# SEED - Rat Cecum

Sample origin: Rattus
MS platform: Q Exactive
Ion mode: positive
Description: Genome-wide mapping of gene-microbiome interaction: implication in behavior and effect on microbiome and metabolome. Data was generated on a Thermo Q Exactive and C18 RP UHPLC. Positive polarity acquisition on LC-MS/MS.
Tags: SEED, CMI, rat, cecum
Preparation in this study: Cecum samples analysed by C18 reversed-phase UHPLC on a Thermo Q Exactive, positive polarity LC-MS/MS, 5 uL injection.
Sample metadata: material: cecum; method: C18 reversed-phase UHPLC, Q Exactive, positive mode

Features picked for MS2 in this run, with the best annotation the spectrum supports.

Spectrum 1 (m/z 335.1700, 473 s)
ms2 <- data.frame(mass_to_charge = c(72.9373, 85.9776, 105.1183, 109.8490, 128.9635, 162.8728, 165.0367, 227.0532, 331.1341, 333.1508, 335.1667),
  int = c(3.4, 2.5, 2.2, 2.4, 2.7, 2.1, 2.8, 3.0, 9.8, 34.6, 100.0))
No annotation.

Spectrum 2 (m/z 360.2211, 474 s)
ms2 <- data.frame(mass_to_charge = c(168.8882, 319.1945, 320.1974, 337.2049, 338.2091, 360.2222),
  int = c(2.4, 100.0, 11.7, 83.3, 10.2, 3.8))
No confident match or formula.

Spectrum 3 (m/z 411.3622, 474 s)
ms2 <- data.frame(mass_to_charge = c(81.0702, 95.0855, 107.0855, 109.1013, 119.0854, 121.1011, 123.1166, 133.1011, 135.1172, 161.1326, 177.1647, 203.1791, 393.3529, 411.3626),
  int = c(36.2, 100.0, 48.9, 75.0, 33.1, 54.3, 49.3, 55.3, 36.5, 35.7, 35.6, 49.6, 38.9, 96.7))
The ion is C29H47O+. Likely class: Prenol lipids.
Fragment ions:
411.3626 C29H47O+ precursor
393.3529 C29H45+
203.1791 C15H23+
161.1326 C12H17+
135.1172 C10H15+
133.1011 C10H13+
123.1166 C9H15+
121.1011 C9H13+
119.0854 C9H11+
109.1013 C8H13+
107.0855 C8H11+
95.0855 C7H11+
81.0702 C6H9+

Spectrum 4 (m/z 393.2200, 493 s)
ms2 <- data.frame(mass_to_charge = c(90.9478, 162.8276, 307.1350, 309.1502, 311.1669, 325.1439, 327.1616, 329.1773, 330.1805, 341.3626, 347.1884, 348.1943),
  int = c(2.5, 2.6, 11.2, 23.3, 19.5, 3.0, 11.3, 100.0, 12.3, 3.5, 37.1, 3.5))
No annotation.

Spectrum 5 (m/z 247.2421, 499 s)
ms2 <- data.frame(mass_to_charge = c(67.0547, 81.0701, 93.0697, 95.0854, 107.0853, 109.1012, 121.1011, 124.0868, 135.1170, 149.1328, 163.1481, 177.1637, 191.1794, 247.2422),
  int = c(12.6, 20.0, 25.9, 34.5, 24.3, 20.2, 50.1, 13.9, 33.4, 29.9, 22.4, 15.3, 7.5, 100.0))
The ion is C18H31+.
Fragment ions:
247.2422 C18H31+ precursor
191.1794 C14H23+
177.1637 C13H21+
163.1481 C12H19+
149.1328 C11H17+
135.1170 C10H15+
121.1011 C9H13+
109.1012 C8H13+
107.0853 C8H11+
95.0854 C7H11+
93.0697 C7H9+
81.0701 C6H9+
67.0547 C5H7+

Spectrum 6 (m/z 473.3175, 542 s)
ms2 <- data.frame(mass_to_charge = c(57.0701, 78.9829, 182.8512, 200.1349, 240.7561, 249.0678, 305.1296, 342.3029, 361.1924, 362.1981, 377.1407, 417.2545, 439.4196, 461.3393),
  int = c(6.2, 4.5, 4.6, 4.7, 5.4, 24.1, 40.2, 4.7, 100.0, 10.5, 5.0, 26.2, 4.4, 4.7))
Likely formula C29H45O3P ([M+H]+, ion C29H46O3P+). Likely class: Benzene and substituted derivatives.
Possible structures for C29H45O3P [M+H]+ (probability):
0.25 CC(C)(C)c1ccc(OP(C)(=O)Oc2ccc(C(C)(C)C)cc2C(C)(C)C)c(C(C)(C)C)c1
0.14 bis(2,4-ditert-butylphenyl) methyl phosphite, COP(Oc1ccc(C(C)(C)C)cc1C(C)(C)C)Oc1ccc(C(C)(C)C)cc1C(C)(C)C
0.11 Cc1cc(C(C)(C)C)c(OP(O)Oc2ccc(C(C)(C)C)cc2C(C)(C)C)c(C(C)(C)C)c1
0.50 none of these
Fragment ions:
417.2545 C25H38O3P+
361.1924 C21H30O3P+
305.1296 C17H22O3P+
249.0678 C13H14O3P+
57.0701 C4H9+

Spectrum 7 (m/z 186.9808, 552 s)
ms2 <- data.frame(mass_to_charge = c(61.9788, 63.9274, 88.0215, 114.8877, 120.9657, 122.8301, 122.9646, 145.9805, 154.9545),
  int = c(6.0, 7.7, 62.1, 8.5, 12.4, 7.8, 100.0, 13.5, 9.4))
No annotation.

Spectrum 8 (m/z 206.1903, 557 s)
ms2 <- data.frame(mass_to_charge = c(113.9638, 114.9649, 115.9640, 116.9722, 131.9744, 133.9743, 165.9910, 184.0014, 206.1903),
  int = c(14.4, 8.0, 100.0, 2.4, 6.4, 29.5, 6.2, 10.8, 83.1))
Not annotated.

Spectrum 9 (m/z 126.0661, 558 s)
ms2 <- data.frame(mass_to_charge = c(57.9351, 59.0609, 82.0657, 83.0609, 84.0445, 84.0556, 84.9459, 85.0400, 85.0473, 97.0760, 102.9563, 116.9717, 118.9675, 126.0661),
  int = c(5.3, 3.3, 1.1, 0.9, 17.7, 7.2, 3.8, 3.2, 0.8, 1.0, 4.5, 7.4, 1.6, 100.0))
Likely formula C5H7N3O ([M+H]+, ion C5H8N3O+).
Possible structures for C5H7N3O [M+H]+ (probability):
0.48 2-amino-4-hydroxy-6-methylpyrimidine, Cc1cc(O)nc(N)n1
0.52 none of these
Fragment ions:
126.0661 C5H8N3O+ precursor
85.0400 C3H5N2O+
84.0556 C3H6N3+
84.0445 C4H6NO+
83.0609 C4H7N2+
59.0609 C2H7N2+

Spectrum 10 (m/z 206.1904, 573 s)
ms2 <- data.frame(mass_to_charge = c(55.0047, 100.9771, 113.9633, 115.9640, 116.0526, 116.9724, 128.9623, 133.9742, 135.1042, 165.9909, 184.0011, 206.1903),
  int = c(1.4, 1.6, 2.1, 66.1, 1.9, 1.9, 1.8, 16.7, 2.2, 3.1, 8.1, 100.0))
Not annotated.

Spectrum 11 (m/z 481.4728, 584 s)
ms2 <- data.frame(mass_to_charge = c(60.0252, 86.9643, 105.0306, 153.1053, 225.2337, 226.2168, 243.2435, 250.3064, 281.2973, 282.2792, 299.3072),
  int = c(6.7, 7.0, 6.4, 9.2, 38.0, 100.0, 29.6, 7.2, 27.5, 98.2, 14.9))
Unassigned.

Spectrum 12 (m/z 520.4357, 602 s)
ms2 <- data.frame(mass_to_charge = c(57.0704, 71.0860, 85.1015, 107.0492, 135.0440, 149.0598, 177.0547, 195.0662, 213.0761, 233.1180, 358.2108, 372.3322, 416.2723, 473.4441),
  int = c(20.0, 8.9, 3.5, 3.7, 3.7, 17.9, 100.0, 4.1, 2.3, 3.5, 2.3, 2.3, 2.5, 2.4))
Likely formula C32H54O4 ([M+NH4]+, ion C32H58NO4+).
Fragment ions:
177.0547 C10H9O3+
149.0598 C9H9O2+
71.0860 C5H11+
57.0704 C4H9+

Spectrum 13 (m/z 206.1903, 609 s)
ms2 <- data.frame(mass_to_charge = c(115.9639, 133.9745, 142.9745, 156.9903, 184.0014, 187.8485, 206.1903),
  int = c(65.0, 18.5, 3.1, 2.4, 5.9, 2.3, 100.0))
Not annotated.

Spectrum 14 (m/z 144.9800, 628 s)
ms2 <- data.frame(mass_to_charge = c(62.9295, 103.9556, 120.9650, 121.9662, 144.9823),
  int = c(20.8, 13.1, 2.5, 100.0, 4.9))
Unknown.

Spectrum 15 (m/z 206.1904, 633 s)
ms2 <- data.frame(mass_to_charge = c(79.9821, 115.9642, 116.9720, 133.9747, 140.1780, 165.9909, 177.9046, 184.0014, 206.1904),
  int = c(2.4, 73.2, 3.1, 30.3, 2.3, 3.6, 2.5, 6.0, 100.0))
Unknown.

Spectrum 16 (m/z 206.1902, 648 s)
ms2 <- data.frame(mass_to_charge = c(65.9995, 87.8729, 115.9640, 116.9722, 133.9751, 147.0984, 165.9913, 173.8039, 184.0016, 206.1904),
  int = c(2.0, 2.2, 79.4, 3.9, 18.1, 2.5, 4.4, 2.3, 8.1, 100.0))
No annotation.

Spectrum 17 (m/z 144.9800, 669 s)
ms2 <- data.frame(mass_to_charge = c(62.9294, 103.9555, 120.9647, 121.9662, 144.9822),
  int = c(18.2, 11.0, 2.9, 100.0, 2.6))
No annotation.

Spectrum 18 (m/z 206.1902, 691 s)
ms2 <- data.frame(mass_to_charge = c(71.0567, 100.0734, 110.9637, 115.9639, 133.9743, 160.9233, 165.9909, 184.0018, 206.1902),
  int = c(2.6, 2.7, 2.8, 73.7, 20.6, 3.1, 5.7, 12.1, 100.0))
No annotation.

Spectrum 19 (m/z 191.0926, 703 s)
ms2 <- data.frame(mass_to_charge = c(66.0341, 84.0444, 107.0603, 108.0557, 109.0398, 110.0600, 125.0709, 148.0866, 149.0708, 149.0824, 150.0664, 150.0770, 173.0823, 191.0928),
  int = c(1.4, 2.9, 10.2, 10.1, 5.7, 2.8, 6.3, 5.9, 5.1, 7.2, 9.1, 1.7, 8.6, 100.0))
The ion is C9H11N4O+.
Fragment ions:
191.0928 C9H11N4O+ precursor
173.0823 C9H9N4+
150.0664 C7H8N3O+
149.0824 C7H9N4+
149.0708 C8H9N2O+
148.0866 C8H10N3+
125.0709 C6H9N2O+
109.0398 C5H5N2O+
108.0557 C5H6N3+
107.0603 C6H7N2+
84.0444 C4H6NO+
66.0341 C4H4N+

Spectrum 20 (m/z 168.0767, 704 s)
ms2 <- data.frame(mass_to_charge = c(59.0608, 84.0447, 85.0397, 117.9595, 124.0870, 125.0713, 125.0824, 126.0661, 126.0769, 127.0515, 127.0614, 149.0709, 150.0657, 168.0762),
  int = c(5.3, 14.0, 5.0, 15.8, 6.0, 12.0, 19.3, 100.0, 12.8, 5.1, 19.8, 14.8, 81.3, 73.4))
Likely formula C7H9N3O2 ([M+H]+, ion C7H10N3O2+).
Possible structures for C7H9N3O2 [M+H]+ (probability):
0.09 N-(6-methoxypyrimidin-4-yl)acetamide, COc1cc(NC(C)=O)ncn1
0.04 N-(4-methyl-6-oxo-1H-pyrimidin-2-yl)acetamide, CC(=O)Nc1nc(C)cc(=O)[nH]1
0.87 none of these
Fragment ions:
168.0762 C7H10N3O2+ precursor
150.0657 C7H8N3O+
126.0661 C5H8N3O+
125.0713 C6H9N2O+
124.0870 C6H10N3+
85.0397 C3H5N2O+
84.0447 C4H6NO+
59.0608 C2H7N2+

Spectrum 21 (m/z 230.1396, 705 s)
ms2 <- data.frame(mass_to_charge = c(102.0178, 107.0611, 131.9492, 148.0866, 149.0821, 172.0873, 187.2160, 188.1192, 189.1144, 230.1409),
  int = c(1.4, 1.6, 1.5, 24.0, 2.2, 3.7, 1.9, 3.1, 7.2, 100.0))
Likely formula C12H15N5 ([M+H]+, ion C12H16N5+).
Possible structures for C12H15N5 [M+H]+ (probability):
0.32 Cc1cc(Nc2cc(C)nc(C)n2)nc(C)n1
0.68 none of these
Fragment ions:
230.1409 C12H16N5+ precursor
189.1144 C10H13N4+
172.0873 C10H10N3+
149.0821 C7H9N4+
148.0866 C8H10N3+
107.0611 C6H7N2+

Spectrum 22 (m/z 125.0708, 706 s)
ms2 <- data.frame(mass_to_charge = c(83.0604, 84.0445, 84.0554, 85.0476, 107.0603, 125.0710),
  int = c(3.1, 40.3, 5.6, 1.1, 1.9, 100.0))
The ion is C6H9N2O+.
Fragment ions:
125.0710 C6H9N2O+ precursor
107.0603 C6H7N2+
84.0445 C4H6NO+
83.0604 C4H7N2+

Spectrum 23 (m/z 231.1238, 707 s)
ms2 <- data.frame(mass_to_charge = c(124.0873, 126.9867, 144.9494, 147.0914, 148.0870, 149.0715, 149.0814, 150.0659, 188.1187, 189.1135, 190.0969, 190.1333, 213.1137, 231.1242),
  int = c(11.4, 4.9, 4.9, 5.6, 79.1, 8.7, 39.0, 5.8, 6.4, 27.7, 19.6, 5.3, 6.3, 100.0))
The ion is C12H15N4O+.
Fragment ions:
231.1242 C12H15N4O+ precursor
213.1137 C12H13N4+
190.0969 C10H12N3O+
189.1135 C10H13N4+
188.1187 C11H14N3+
150.0659 C7H8N3O+
149.0814 C7H9N4+
149.0715 C8H9N2O+
148.0870 C8H10N3+
147.0914 C9H11N2+
124.0873 C6H10N3+

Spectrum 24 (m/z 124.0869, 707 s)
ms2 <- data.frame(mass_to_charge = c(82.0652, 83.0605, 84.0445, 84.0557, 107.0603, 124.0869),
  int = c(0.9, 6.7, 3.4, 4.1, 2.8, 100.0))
The ion is C6H10N3+.
Fragment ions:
124.0869 C6H10N3+ precursor
107.0603 C6H7N2+
84.0557 C3H6N3+
83.0605 C4H7N2+
82.0652 C5H8N+

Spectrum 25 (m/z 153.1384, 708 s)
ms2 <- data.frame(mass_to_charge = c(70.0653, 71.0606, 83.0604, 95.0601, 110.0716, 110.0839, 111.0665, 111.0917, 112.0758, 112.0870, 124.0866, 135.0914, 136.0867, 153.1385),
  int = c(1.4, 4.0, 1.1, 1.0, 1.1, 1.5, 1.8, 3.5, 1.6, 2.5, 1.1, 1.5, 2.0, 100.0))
The ion is C9H17N2+.
Fragment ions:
153.1385 C9H17N2+ precursor
111.0917 C6H11N2+
95.0601 C5H7N2+
83.0604 C4H7N2+
71.0606 C3H7N2+
70.0653 C4H8N+

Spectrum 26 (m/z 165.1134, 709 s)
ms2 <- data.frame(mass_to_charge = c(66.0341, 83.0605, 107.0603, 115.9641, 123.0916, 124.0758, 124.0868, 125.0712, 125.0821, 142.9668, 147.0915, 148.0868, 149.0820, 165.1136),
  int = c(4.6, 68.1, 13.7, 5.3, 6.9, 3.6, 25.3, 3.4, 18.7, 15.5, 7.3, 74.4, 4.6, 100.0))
The ion is C8H13N4+.
Fragment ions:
165.1136 C8H13N4+ precursor
149.0820 C7H9N4+
148.0868 C8H10N3+
125.0821 C5H9N4+
124.0868 C6H10N3+
123.0916 C7H11N2+
107.0603 C6H7N2+
83.0605 C4H7N2+
66.0341 C4H4N+

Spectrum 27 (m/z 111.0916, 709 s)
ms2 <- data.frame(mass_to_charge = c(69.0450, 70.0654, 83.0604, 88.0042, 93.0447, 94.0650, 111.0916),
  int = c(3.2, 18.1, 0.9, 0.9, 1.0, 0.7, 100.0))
The ion is C6H11N2+.
Fragment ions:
111.0916 C6H11N2+ precursor
94.0650 C6H8N+
83.0604 C4H7N2+
70.0654 C4H8N+
69.0450 C3H5N2+

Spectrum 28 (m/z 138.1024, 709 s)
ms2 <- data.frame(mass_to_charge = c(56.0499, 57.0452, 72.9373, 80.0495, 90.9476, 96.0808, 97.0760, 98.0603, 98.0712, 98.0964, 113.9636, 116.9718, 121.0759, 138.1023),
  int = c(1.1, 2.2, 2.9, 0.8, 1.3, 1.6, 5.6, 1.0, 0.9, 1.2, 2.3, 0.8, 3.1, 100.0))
The ion is C7H12N3+.
Fragment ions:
138.1023 C7H12N3+ precursor
121.0759 C7H9N2+
98.0964 C6H12N+
98.0712 C4H8N3+
97.0760 C5H9N2+
96.0808 C6H10N+
80.0495 C5H6N+
57.0452 C2H5N2+
56.0499 C3H6N+

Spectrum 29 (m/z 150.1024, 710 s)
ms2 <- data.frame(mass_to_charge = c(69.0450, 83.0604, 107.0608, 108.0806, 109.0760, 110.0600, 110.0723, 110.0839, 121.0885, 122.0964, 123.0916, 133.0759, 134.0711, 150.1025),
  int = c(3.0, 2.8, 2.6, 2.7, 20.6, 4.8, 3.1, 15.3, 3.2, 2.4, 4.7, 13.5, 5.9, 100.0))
The ion is C8H12N3+.
Fragment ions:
150.1025 C8H12N3+ precursor
134.0711 C7H8N3+
133.0759 C8H9N2+
123.0916 C7H11N2+
109.0760 C6H9N2+
108.0806 C7H10N+
107.0608 C6H7N2+
83.0604 C4H7N2+
69.0450 C3H5N2+

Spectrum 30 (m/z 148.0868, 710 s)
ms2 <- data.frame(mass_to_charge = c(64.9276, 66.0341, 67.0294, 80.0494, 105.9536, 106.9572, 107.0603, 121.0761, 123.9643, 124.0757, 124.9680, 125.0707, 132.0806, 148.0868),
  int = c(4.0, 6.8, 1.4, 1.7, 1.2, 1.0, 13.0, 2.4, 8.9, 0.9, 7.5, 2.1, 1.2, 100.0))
The ion is C8H10N3+.
Fragment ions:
148.0868 C8H10N3+ precursor
121.0761 C7H9N2+
107.0603 C6H7N2+
80.0494 C5H6N+
67.0294 C3H3N2+
66.0341 C4H4N+

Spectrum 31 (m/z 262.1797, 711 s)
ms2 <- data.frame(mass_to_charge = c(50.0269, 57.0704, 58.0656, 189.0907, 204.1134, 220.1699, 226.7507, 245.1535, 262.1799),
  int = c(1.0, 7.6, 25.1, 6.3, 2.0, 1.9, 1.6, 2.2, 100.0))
The ion is C16H24NO2+.
Fragment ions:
262.1799 C16H24NO2+ precursor
245.1535 C16H21O2+
220.1699 C14H22NO+
189.0907 C12H13O2+
58.0656 C3H8N+
57.0704 C4H9+
